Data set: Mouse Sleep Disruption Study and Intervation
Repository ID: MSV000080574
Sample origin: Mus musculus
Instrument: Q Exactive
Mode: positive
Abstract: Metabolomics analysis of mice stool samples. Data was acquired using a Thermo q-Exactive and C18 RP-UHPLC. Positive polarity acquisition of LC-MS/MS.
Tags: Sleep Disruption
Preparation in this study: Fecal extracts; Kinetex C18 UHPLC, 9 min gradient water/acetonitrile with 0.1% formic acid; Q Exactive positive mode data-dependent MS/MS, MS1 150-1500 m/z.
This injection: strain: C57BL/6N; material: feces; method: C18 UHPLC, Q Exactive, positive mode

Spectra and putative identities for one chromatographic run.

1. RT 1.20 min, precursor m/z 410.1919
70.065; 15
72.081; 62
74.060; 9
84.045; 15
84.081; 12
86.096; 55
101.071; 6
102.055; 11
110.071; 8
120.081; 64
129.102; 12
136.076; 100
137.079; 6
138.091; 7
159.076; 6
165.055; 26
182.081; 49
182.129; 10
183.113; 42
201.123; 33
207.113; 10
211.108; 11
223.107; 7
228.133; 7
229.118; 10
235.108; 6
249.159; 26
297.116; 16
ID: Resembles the [M+H]+ spectrum of Glu-Val-Phe (CC(C)C(NC(=O)C(N)CCC(=O)O)C(=O)NC(Cc1ccccc1)C(=O)O, m/z 394.1973); the precursor differs by +O. Formula C19H27N3O7, [M+H]+. The link is tentative.
Peaks: 229.118 = C10H17N2O4+ loss of C9H11NO3; 211.108 = C10H15N2O3+ loss of C9H13NO4; 201.123 = C9H17N2O3+; 183.113 = C9H15N2O2+; 182.081 = C9H12NO3+; 165.055 = C9H9O3+; 138.091 = C8H12NO+; 136.076 = C8H10NO+; 110.071 = C5H8N3+; 102.055 = C4H8NO2+; 86.096 = C5H12N+; 84.081 = C5H10N+; 84.045 = C4H6NO+; 74.060 = C3H8NO+; 72.081 = C4H10N+; 70.065 = C4H8N+

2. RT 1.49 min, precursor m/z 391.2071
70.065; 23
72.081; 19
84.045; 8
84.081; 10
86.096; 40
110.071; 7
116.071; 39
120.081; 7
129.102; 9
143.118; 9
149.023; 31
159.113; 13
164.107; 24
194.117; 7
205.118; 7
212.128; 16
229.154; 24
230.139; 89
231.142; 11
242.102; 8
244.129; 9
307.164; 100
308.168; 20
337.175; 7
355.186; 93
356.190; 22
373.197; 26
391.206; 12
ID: Ion C17H31N2O8+, likely [M+H]+ of C17H30N2O8; structure open. Likely class: Carboxylic acids and derivatives. Estimated probability 0.94.
Peaks: 391.206 = C17H31N2O8+ precursor; 373.197 = C17H29N2O7+ loss of H2O; 355.186 = C17H27N2O6+ loss of 2 H2O; 337.175 = C17H25N2O5+ loss of 3 H2O; 307.164 = C16H23N2O4+ loss of CH8O4; 242.102 = C11H16NO5+ loss of C6H15NO3; 230.139 = C11H20NO4+ loss of C6H11NO4; 229.154 = C11H21N2O3+ loss of C6H10O5; 212.128 = C11H18NO3+ loss of C6H13NO5; 205.118 = C8H17N2O4+ loss of C9H14O4; 194.117 = C11H16NO2+ loss of C6H15NO6; 164.107 = C10H14NO+; 159.113 = C7H15N2O2+; 149.023 = C8H5O3+; 143.118 = C7H15N2O+; 116.071 = C5H10NO2+; 86.096 = C5H12N+; 84.081 = C5H10N+; 84.045 = C4H6NO+; 72.081 = C4H10N+; 70.065 = C4H8N+
Possible structures for C17H30N2O8 [M+H]+ (probability): CC(C)CC(NCC(=O)C(O)C(O)C(O)CO)C(=O)N1CCCC1C(=O)O (in silico): 15%; not listed: 85%

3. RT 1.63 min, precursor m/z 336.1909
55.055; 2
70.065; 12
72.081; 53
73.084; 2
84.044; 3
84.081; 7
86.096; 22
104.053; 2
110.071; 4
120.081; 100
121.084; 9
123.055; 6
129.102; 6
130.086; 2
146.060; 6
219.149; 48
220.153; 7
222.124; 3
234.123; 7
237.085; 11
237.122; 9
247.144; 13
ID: Ion C17H26N3O4+, likely [M+H]+ of C17H25N3O4; structure open. Estimated probability 0.98.
Peaks: 247.144 = C14H19N2O2+ loss of C3H7NO2; 237.122 = C12H17N2O3+ loss of C5H9NO; 234.123 = C12H16N3O2+ loss of C5H10O2; 219.149 = C13H19N2O+ loss of C4H7NO3; 146.060 = C9H8NO+ loss of C8H18N2O3; 123.055 = C6H7N2O+; 110.071 = C5H8N3+; 86.096 = C5H12N+; 84.081 = C5H10N+; 72.081 = C4H10N+; 70.065 = C4H8N+
Possible structures for C17H25N3O4 [M+H]+ (probability): Phe-Val-Ala, CC(NC(=O)C(NC(=O)C(N)Cc1ccccc1)C(C)C)C(=O)O: 45%; Phe-Ala-Val, CC(NC(=O)C(N)Cc1ccccc1)C(=O)NC(C(=O)O)C(C)C: 8%; not listed: 47%

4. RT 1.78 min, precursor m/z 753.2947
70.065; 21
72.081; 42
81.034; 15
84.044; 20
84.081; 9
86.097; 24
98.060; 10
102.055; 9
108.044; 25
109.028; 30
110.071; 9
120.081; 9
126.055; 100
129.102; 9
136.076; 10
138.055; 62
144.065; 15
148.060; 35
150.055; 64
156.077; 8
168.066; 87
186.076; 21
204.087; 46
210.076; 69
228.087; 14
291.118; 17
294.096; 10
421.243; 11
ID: Level 4: C31H49N2O19+.
Peaks: 421.243 = C20H37O9+; 294.096 = C14H16NO6+; 228.087 = C10H14NO5+; 210.076 = C10H12NO4+; 204.087 = C8H14NO5+; 186.076 = C8H12NO4+; 168.066 = C8H10NO3+; 150.055 = C8H8NO2+; 148.060 = C5H10NO4+; 144.065 = C6H10NO3+; 138.055 = C7H8NO2+; 136.076 = C8H10NO+; 126.055 = C6H8NO2+; 109.028 = C6H5O2+; 108.044 = C6H6NO+; 102.055 = C4H8NO2+; 98.060 = C5H8NO+; 86.097 = C5H12N+; 84.081 = C5H10N+; 84.044 = C4H6NO+; 81.034 = C5H5O+; 72.081 = C4H10N+; 70.065 = C4H8N+

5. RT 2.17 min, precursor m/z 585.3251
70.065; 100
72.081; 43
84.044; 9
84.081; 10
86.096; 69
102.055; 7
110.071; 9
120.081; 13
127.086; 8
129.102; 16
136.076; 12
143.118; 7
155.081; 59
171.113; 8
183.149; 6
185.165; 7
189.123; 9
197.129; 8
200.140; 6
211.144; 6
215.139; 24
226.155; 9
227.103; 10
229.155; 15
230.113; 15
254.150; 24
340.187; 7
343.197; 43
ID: Ion C26H45N6O9+, likely [M+H]+ of C26H44N6O9; structure open. Estimated probability 0.99.
Peaks: 340.187 = C16H26N3O5+; 254.150 = C12H20N3O3+; 230.113 = C9H16N3O4+; 229.155 = C11H21N2O3+; 226.155 = C11H20N3O2+; 215.139 = C10H19N2O3+; 211.144 = C11H19N2O2+; 200.140 = C9H18N3O2+; 197.129 = C10H17N2O2+; 189.123 = C8H17N2O3+; 185.165 = C10H21N2O+; 183.149 = C10H19N2O+; 171.113 = C8H15N2O2+; 155.081 = C7H11N2O2+; 143.118 = C7H15N2O+; 136.076 = C8H10NO+; 127.086 = C6H11N2O+; 110.071 = C5H8N3+; 102.055 = C4H8NO2+; 86.096 = C5H12N+; 84.081 = C5H10N+; 84.044 = C4H6NO+; 72.081 = C4H10N+; 70.065 = C4H8N+

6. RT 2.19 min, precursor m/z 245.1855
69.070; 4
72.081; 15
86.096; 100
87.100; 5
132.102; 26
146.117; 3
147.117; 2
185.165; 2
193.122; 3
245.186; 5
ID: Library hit: H-Leu-Ile-OH; C12H24N2O3; [M+H]+; C(NC(=O)C(N)CC(C)C)(C(=O)O)C(C)CC. A positional isomer or stereoisomer could give the same spectrum.
Peaks: 245.186 = C12H25N2O3+ precursor; 185.165 = C10H21N2O+ loss of C2H4O2; 146.117 = C7H16NO2+ loss of C5H9NO; 132.102 = C6H14NO2+ loss of C6H11NO; 86.096 = C5H12N+ loss of C7H13NO3; 72.081 = C4H10N+ loss of C8H15NO3; 69.070 = C5H9+ loss of C7H16N2O3

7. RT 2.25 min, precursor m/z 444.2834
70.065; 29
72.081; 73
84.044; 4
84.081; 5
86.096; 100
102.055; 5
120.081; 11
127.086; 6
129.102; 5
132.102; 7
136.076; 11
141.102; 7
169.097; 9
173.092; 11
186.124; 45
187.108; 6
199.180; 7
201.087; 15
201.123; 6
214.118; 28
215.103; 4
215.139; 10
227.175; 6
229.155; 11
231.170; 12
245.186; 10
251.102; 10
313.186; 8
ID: Ion C20H38N5O6+, likely [M+H]+ of C20H37N5O6; structure open. Estimated probability 0.97.
Peaks: 313.186 = C14H25N4O4+ loss of C6H13NO2; 245.186 = C12H25N2O3+ loss of C8H13N3O3; 231.170 = C11H23N2O3+; 229.155 = C11H21N2O3+; 227.175 = C12H23N2O2+; 215.139 = C10H19N2O3+; 215.103 = C9H15N2O4+; 214.118 = C9H16N3O3+; 201.123 = C9H17N2O3+; 201.087 = C8H13N2O4+; 199.180 = C11H23N2O+; 187.108 = C8H15N2O3+; 186.124 = C8H16N3O2+; 173.092 = C7H13N2O3+; 169.097 = C8H13N2O2+; 141.102 = C7H13N2O+; 136.076 = C8H10NO+; 132.102 = C6H14NO2+; 127.086 = C6H11N2O+; 102.055 = C4H8NO2+; 86.096 = C5H12N+; 84.081 = C5H10N+; 72.081 = C4H10N+; 70.065 = C4H8N+

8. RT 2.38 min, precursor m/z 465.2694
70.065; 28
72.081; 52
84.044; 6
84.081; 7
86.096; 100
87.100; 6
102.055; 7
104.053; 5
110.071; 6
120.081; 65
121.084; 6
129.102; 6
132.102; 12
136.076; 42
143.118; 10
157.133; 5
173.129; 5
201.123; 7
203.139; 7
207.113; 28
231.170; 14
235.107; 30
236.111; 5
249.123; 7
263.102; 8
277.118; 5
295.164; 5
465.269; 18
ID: Ion C23H37N4O6+, likely [M+H]+ of C23H36N4O6; structure open. Estimated probability 0.94.
Peaks: 465.269 = C23H37N4O6+ precursor; 295.164 = C15H23N2O4+ loss of C8H14N2O2; 277.118 = C14H17N2O4+ loss of C9H20N2O2; 263.102 = C13H15N2O4+; 249.123 = C13H17N2O3+; 235.107 = C12H15N2O3+; 231.170 = C11H23N2O3+; 207.113 = C11H15N2O2+; 203.139 = C9H19N2O3+; 201.123 = C9H17N2O3+; 173.129 = C8H17N2O2+; 157.133 = C8H17N2O+; 143.118 = C7H15N2O+; 136.076 = C8H10NO+; 132.102 = C6H14NO2+; 110.071 = C5H8N3+; 102.055 = C4H8NO2+; 86.096 = C5H12N+; 84.081 = C5H10N+; 84.044 = C4H6NO+; 72.081 = C4H10N+; 70.065 = C4H8N+

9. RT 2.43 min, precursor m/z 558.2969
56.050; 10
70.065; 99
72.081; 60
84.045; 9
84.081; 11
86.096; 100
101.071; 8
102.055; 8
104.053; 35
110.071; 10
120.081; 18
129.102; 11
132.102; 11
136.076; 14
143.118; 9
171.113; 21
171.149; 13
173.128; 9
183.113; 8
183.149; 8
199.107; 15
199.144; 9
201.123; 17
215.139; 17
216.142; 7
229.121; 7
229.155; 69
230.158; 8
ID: Ion C25H44N5O7S+, likely [M+H]+ of C25H43N5O7S; structure open. Likely class: Polypeptides. Estimated probability 0.91.
Peaks: 229.155 = C11H21N2O3+; 215.139 = C10H19N2O3+; 201.123 = C9H17N2O3+; 199.144 = C10H19N2O2+; 199.107 = C9H15N2O3+; 183.149 = C10H19N2O+; 183.113 = C9H15N2O2+; 173.128 = C8H17N2O2+; 171.149 = C9H19N2O+; 171.113 = C8H15N2O2+; 143.118 = C7H15N2O+; 136.076 = C8H10NO+; 132.102 = C6H14NO2+; 110.071 = C5H8N3+; 104.053 = C4H10NS+; 102.055 = C4H8NO2+; 101.071 = C4H9N2O+; 86.096 = C5H12N+; 84.081 = C5H10N+; 84.045 = C4H6NO+; 72.081 = C4H10N+; 70.065 = C4H8N+; 56.050 = C3H6N+
Possible structures for C25H43N5O7S [M+H]+ (probability): CCC(C)C(NC(=O)C1CCCN1C(=O)C(CCSC)NC(=O)C1CCCN1C(=O)C(N)C(C)O)C(=O)O (in silico): 18%; not listed: 82%

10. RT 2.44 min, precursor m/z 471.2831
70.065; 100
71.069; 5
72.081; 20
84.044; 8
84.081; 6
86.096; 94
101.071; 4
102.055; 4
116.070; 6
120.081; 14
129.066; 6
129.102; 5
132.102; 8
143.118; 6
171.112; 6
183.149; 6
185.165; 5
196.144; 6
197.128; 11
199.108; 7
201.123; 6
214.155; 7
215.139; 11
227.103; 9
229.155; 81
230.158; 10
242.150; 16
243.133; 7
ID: The ion is C22H39N4O7+. Estimated probability 1.00.
Peaks: 243.133 = C11H19N2O4+; 242.150 = C11H20N3O3+; 229.155 = C11H21N2O3+; 227.103 = C10H15N2O4+; 215.139 = C10H19N2O3+; 214.155 = C10H20N3O2+; 201.123 = C9H17N2O3+; 199.108 = C9H15N2O3+; 197.128 = C10H17N2O2+; 196.144 = C10H18N3O+; 185.165 = C10H21N2O+; 183.149 = C10H19N2O+; 171.112 = C8H15N2O2+; 143.118 = C7H15N2O+; 132.102 = C6H14NO2+; 129.066 = C5H9N2O2+; 116.070 = C5H10NO2+; 102.055 = C4H8NO2+; 101.071 = C4H9N2O+; 86.096 = C5H12N+; 84.081 = C5H10N+; 84.044 = C4H6NO+; 72.081 = C4H10N+; 70.065 = C4H8N+

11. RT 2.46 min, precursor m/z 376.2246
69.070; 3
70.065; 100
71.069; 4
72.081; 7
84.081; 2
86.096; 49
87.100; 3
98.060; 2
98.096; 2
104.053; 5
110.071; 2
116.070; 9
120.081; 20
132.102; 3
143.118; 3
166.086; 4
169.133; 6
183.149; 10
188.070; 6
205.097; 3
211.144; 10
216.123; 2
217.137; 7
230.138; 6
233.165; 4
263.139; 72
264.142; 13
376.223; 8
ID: Ion C20H30N3O4+, likely [M+H]+ of C20H29N3O4; structure open. Estimated probability 0.75.
Peaks: 376.223 = C20H30N3O4+ precursor; 263.139 = C14H19N2O3+ loss of C6H11NO; 233.165 = C14H21N2O+ loss of C6H9NO3; 230.138 = C11H20NO4+ loss of C9H10N2; 211.144 = C11H19N2O2+ loss of C9H11NO2; 188.070 = C11H10NO2+ loss of C9H20N2O2; 183.149 = C10H19N2O+ loss of C10H11NO3; 169.133 = C9H17N2O+; 116.070 = C5H10NO2+; 86.096 = C5H12N+; 72.081 = C4H10N+; 70.065 = C4H8N+

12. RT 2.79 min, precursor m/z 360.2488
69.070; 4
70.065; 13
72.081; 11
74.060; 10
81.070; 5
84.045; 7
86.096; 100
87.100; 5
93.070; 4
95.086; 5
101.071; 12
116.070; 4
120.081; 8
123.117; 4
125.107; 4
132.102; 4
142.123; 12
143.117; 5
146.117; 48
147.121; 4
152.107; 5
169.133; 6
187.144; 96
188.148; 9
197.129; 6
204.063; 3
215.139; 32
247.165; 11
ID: Ion C17H34N3O5+, likely [M+H]+ of C17H33N3O5; structure open. Estimated probability 0.97.
Peaks: 247.165 = C11H23N2O4+ loss of C6H11NO; 215.139 = C10H19N2O3+ loss of C7H15NO2; 197.129 = C10H17N2O2+ loss of C7H17NO3; 187.144 = C9H19N2O2+ loss of C8H15NO3; 169.133 = C9H17N2O+ loss of C8H17NO4; 152.107 = C9H14NO+; 146.117 = C7H16NO2+; 143.117 = C7H15N2O+; 142.123 = C8H16NO+; 101.071 = C4H9N2O+; 95.086 = C7H11+; 93.070 = C7H9+; 86.096 = C5H12N+; 84.045 = C4H6NO+; 81.070 = C6H9+; 74.060 = C3H8NO+; 72.081 = C4H10N+; 70.065 = C4H8N+

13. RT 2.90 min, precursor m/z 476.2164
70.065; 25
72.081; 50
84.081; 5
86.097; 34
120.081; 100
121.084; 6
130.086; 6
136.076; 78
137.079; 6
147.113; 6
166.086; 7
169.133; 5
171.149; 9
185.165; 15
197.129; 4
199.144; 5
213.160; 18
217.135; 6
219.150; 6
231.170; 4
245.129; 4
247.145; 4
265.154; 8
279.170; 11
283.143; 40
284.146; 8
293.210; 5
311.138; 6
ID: Ion C27H30N3O5+, likely [M+H]+ of C27H29N3O5; structure open. Estimated probability 0.97.
Peaks: 311.138 = C18H19N2O3+ loss of C9H11NO2; 283.143 = C17H19N2O2+ loss of C10H11NO3; 279.170 = C15H23N2O3+ loss of C12H7NO2; 265.154 = C14H21N2O3+; 219.150 = C13H19N2O+; 217.135 = C13H17N2O+; 213.160 = C11H21N2O2+; 199.144 = C10H19N2O2+; 185.165 = C10H21N2O+; 171.149 = C9H19N2O+; 169.133 = C9H17N2O+; 166.086 = C9H12NO2+; 147.113 = C6H15N2O2+; 136.076 = C8H10NO+; 130.086 = C6H12NO2+; 86.097 = C5H12N+; 84.081 = C5H10N+; 72.081 = C4H10N+; 70.065 = C4H8N+
Possible structures for C27H29N3O5 [M+H]+ (probability): Phe-Tyr-Phe, NC(Cc1ccccc1)C(=O)NC(Cc1ccc(O)cc1)C(=O)NC(Cc1ccccc1)C(=O)O: 47%; Phe-Phe-Tyr, NC(Cc1ccccc1)C(=O)NC(Cc1ccccc1)C(=O)NC(Cc1ccc(O)cc1)C(=O)O: 10%; Tyr-Phe-Phe, NC(Cc1ccc(O)cc1)C(=O)NC(Cc1ccccc1)C(=O)NC(Cc1ccccc1)C(=O)O: 9%; not listed: 34%

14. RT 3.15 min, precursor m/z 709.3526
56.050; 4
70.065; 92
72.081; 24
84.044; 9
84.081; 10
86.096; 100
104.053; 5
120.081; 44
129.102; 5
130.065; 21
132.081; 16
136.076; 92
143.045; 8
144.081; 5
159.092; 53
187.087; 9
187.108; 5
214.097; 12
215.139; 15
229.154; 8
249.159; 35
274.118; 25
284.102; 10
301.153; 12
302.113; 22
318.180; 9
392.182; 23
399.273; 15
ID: Ion C36H49N6O9+, likely [M+H]+ of C36H48N6O9; structure open. Estimated probability 0.94.
Peaks: 392.182 = C19H26N3O6+; 318.180 = C17H24N3O3+; 302.113 = C15H16N3O4+; 284.102 = C15H14N3O3+; 274.118 = C14H16N3O3+; 249.159 = C14H21N2O2+; 229.154 = C11H21N2O3+; 215.139 = C10H19N2O3+; 214.097 = C12H12N3O+; 187.108 = C8H15N2O3+; 187.087 = C11H11N2O+; 159.092 = C10H11N2+; 144.081 = C10H10N+; 143.045 = C5H7N2O3+; 136.076 = C8H10NO+; 132.081 = C9H10N+; 130.065 = C9H8N+; 86.096 = C5H12N+; 84.081 = C5H10N+; 84.044 = C4H6NO+; 72.081 = C4H10N+; 70.065 = C4H8N+; 56.050 = C3H6N+

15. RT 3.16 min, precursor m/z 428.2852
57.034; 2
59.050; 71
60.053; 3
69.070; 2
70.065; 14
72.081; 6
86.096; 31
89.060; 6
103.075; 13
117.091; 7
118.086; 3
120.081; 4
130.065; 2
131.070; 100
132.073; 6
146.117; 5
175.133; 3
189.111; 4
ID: The ion is C19H42NO9+. Estimated probability 0.93.
Peaks: 189.111 = C9H17O4+; 131.070 = C6H11O3+; 117.091 = C6H13O2+; 103.075 = C5H11O2+; 89.060 = C4H9O2+; 59.050 = C3H7O+

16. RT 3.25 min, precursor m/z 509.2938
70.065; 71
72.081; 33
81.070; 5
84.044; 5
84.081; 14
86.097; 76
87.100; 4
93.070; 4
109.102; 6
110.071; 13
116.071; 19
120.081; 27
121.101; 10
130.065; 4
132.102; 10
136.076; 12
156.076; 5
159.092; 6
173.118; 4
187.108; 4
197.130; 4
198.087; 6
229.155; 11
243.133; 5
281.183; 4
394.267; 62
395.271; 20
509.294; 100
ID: Ion C23H42N4NaO7+, likely [M+Na]+ of C23H42N4O7; structure open. Another ion of the same compound would help confirm this. Estimated probability 0.92.
Peaks: 509.294 = C23H42N4NaO7+ precursor; 394.267 = C19H37N3NaO4+ loss of C4H5NO3; 243.133 = C11H19N2O4+; 229.155 = C11H21N2O3+; 198.087 = C8H12N3O3+; 173.118 = C9H17O3+; 159.092 = C10H11N2+; 156.076 = C6H10N3O2+; 136.076 = C8H10NO+; 132.102 = C6H14NO2+; 130.065 = C9H8N+; 121.101 = C9H13+; 116.071 = C5H10NO2+; 110.071 = C5H8N3+; 109.102 = C8H13+; 93.070 = C7H9+; 86.097 = C5H12N+; 84.081 = C5H10N+; 84.044 = C4H6NO+; 81.070 = C6H9+; 72.081 = C4H10N+; 70.065 = C4H8N+

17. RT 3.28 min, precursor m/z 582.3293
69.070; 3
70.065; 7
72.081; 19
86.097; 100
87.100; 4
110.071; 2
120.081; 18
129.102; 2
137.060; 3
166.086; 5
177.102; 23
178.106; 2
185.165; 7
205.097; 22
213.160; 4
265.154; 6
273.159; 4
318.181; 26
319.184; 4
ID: Ion C31H44N5O6+, likely [M+H]+ of C31H43N5O6; structure open. Estimated probability 1.00.
Peaks: 318.181 = C17H24N3O3+; 273.159 = C16H21N2O2+; 265.154 = C14H21N2O3+; 205.097 = C11H13N2O2+; 185.165 = C10H21N2O+; 177.102 = C10H13N2O+; 166.086 = C9H12NO2+; 86.097 = C5H12N+; 72.081 = C4H10N+; 70.065 = C4H8N+
Possible structures for C31H43N5O6 [M+H]+ (probability): CCC(C)C(NC(=O)C(Cc1ccccc1)NC(=O)CN)C(=O)NC(C(=O)NC(Cc1ccccc1)C(=O)O)C(C)C (in silico): 20%; not listed: 80%

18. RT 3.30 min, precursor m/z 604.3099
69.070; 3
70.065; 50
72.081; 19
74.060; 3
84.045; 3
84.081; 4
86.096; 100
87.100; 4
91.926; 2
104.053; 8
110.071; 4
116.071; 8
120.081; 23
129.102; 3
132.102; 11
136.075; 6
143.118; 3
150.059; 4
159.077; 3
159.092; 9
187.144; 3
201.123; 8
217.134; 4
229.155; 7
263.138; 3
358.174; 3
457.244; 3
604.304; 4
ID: Ion C31H43N5NaO6+, likely [M+Na]+ of C31H43N5O6; structure open. Another ion of the same compound would help confirm this. Estimated probability 0.93.
Peaks: 604.304 = C31H43N5NaO6+ precursor; 229.155 = C11H21N2O3+; 201.123 = C9H17N2O3+; 159.092 = C10H11N2+; 136.075 = C8H10NO+; 132.102 = C6H14NO2+; 116.071 = C5H10NO2+; 110.071 = C5H8N3+; 86.096 = C5H12N+; 84.081 = C5H10N+; 72.081 = C4H10N+; 70.065 = C4H8N+

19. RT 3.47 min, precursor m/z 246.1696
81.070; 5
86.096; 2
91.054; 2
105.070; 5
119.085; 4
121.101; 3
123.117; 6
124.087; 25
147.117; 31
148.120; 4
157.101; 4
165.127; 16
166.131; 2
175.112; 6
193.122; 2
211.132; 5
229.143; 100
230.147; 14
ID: The ion is C12H24NO4+. Estimated probability 1.00.
Peaks: 229.143 = C12H21O4+ loss of NH3; 211.132 = C12H19O3+ loss of H2O + NH3; 175.112 = C12H15O+ loss of H9NO3; 165.127 = C11H17O+ loss of CH7NO3; 147.117 = C11H15+ loss of CH9NO4; 123.117 = C9H15+ loss of C3H9NO4; 119.085 = C9H11+ loss of C3H13NO4; 105.070 = C8H9+ loss of C4H15NO4; 81.070 = C6H9+ loss of C6H15NO4

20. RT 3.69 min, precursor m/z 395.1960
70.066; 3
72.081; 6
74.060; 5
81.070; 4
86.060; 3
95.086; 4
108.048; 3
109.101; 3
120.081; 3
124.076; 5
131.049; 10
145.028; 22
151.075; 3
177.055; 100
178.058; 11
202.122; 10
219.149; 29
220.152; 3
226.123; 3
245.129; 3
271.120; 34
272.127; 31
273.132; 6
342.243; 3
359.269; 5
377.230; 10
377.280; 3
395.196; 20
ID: Ion C23H27N2O4+, likely [M+H]+ of C23H26N2O4; structure open. Estimated probability 0.93.
Peaks: 395.196 = C23H27N2O4+ precursor; 272.127 = C16H18NO3+ loss of C7H9NO; 271.120 = C16H17NO3+•; 219.149 = C13H19N2O+ loss of C10H8O3; 202.122 = C13H16NO+ loss of C10H11NO3; 177.055 = C10H9O3+; 145.028 = C9H5O2+; 131.049 = C9H7O+; 124.076 = C7H10NO+; 74.060 = C3H8NO+; 72.081 = C4H10N+
Possible structures for C23H26N2O4 [M+H]+ (probability): COc1cc(C=CC(=O)NCCCCNC(=O)C=Cc2ccccc2)ccc1O (in silico): 11%; COc1cc(C=CC(=O)N(CCCCN)C(=O)C=Cc2ccccc2)ccc1O (in silico): 6%; not listed: 83%

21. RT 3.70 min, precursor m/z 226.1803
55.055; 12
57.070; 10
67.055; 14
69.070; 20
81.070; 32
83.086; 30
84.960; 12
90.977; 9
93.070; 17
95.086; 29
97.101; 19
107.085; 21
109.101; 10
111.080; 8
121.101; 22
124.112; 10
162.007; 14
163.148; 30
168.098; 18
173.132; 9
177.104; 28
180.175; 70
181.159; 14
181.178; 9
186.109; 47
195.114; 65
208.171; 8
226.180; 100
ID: The ion is C13H24NO2+. Estimated probability 1.00.
Peaks: 226.180 = C13H24NO2+ precursor; 181.159 = C12H21O+ loss of CH3NO; 180.175 = C12H22N+ loss of CH2O2; 173.132 = C13H17+ loss of 2 H2O + NH3; 163.148 = C12H19+ loss of CH5NO2; 124.112 = C8H14N+ loss of C5H10O2; 121.101 = C9H13+ loss of C4H11NO2; 111.080 = C7H11O+ loss of C6H13NO; 109.101 = C8H13+ loss of C5H11NO2; 107.085 = C8H11+ loss of C5H13NO2; 97.101 = C7H13+ loss of C6H11NO2; 95.086 = C7H11+ loss of C6H13NO2; 93.070 = C7H9+ loss of C6H15NO2; 83.086 = C6H11+ loss of C7H13NO2; 81.070 = C6H9+ loss of C7H15NO2; 69.070 = C5H9+ loss of C8H15NO2; 67.055 = C5H7+ loss of C8H17NO2; 57.070 = C4H9+ loss of C9H15NO2; 55.055 = C4H7+ loss of C9H17NO2

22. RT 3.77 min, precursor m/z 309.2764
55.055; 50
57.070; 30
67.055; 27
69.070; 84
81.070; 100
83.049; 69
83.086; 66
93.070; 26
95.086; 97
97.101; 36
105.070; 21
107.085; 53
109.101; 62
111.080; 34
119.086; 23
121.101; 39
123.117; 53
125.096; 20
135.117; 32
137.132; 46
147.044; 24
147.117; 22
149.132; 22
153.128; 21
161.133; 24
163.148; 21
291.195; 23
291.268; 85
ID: The ion is C20H37O2+. Estimated probability 1.00.
Peaks: 291.268 = C20H35O+ loss of H2O; 163.148 = C12H19+ loss of C8H18O2; 161.133 = C12H17+ loss of C8H20O2; 153.128 = C10H17O+ loss of C10H20O; 149.132 = C11H17+ loss of C9H20O2; 147.117 = C11H15+ loss of C9H22O2; 137.132 = C10H17+ loss of C10H20O2; 135.117 = C10H15+ loss of C10H22O2; 125.096 = C8H13O+ loss of C12H24O; 123.117 = C9H15+ loss of C11H22O2; 121.101 = C9H13+ loss of C11H24O2; 119.086 = C9H11+ loss of C11H26O2; 111.080 = C7H11O+ loss of C13H26O; 109.101 = C8H13+; 107.085 = C8H11+; 105.070 = C8H9+; 97.101 = C7H13+; 95.086 = C7H11+; 93.070 = C7H9+; 83.086 = C6H11+; 83.049 = C5H7O+; 81.070 = C6H9+; 69.070 = C5H9+; 67.055 = C5H7+; 57.070 = C4H9+; 55.055 = C4H7+
